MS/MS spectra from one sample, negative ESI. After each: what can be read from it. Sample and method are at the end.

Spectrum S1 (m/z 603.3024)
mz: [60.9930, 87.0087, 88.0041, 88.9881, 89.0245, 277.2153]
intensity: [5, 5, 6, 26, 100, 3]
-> No annotation. Collision energy 27.5.

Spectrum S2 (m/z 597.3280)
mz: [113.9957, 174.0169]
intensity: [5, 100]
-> Not annotated. Collision energy 27.5.

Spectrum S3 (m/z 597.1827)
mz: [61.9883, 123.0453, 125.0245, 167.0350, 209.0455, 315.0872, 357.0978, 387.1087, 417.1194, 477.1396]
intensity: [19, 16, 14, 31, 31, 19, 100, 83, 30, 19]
annotation: [null, "C7H7O2-", "C6H5O3-", "C8H7O4-", "C10H9O5-", null, "C19H17O7-", "C20H19O8-", "C21H21O9-", null]
-> The ion is C27H33O15-. (p = 1.00). Collision energy 27.5.

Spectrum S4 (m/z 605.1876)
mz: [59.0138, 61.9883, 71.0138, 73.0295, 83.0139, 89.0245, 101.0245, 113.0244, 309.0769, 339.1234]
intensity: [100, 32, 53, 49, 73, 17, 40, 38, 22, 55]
annotation: ["C2H3O2-", null, "C3H3O2-", "C3H5O2-", "C4H3O2-", "C3H5O3-", "C4H5O3-", "C5H5O3-", "C18H13O5-", null]
-> The ion is C29H33O14-. (p = 0.95). Collision energy 27.5.

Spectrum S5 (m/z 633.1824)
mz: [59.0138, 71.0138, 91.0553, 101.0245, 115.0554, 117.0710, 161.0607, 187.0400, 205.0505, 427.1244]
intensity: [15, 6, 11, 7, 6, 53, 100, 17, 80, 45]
annotation: ["C2H3O2-", "C3H3O2-", "C7H7-", "C4H5O3-", "C9H7-", "C9H9-", "C10H9O2-", "C11H7O3-", "C11H9O4-", "C19H23O11-"]
-> The ion is C30H33O15-. (p = 0.99). Collision energy 27.5.

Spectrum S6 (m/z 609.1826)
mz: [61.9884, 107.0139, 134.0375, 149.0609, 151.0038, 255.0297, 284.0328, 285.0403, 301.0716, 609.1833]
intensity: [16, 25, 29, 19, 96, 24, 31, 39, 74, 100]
annotation: [null, null, "C8H6O2-•", "C9H9O2-", null, null, "C15H8O6-•", "C15H9O6-", null, "C28H33O15- precursor"]
-> The ion is C28H33O15-. Likely class: Flavonoids. (p = 1.00). Collision energy 27.5.

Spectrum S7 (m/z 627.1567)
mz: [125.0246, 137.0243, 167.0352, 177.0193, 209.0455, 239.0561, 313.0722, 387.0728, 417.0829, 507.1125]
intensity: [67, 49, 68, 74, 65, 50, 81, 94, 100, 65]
annotation: ["C6H5O3-", "C7H5O3-", "C8H7O4-", "C9H5O4-", "C10H9O5-", "C11H11O6-", "C17H13O6-", "C19H15O9-", "C20H17O10-", null]
-> The ion is C27H31O17-. (p = 1.00). Collision energy 27.5.

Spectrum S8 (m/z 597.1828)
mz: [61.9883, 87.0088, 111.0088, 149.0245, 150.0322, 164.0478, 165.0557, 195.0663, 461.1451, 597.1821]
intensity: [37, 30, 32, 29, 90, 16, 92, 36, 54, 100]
annotation: [null, "C3H3O3-", "C5H3O3-", "C8H5O3-", "C8H6O3-•", "C9H8O3-•", "C9H9O3-", "C10H11O4-", "C23H25O10-", "C27H33O15- precursor"]
-> The ion is C27H33O15-. (p = 0.95). Collision energy 27.5.

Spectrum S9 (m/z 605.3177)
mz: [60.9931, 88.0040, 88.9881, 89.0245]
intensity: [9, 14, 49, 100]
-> Unknown. Collision energy 27.5.

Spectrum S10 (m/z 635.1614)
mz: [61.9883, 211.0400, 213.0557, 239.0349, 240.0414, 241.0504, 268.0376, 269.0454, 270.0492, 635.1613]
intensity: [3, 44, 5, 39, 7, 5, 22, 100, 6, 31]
annotation: [null, "C13H7O3-", "C13H9O3-", null, null, "C14H9O4-", "C15H8O5-•", "C15H9O5-", null, "C29H31O16- precursor"]
-> Likely formula C29H32O16 ([M-H]-, ion C29H31O16-). (p = 0.99). Collision energy 27.5.

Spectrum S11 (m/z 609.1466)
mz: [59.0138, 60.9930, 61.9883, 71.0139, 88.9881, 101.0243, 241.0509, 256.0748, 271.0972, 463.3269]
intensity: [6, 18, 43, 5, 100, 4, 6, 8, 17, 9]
annotation: ["C2H3O2-", "CHO3-", null, "C3H3O2-", "C2HO4-", null, "C14H9O4-", null, null, null]
-> The ion is C27H29O16-. (p = 0.90). Collision energy 27.5.

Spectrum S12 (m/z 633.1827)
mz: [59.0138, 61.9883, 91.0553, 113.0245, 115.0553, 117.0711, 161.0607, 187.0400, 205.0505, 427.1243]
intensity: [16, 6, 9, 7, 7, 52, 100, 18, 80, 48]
annotation: ["C2H3O2-", null, "C7H7-", "C5H5O3-", "C9H7-", "C9H9-", "C10H9O2-", "C11H7O3-", "C11H9O4-", null]
-> The ion is C30H33O15-. (p = 0.99). Collision energy 27.5.

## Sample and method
Species named by the depositors: Arundina graminifolia
Mass spectrometer: Q Exactive
Dataset: Reference metabolome of Arundina graminifolia, several tissues, redundant spectra removed
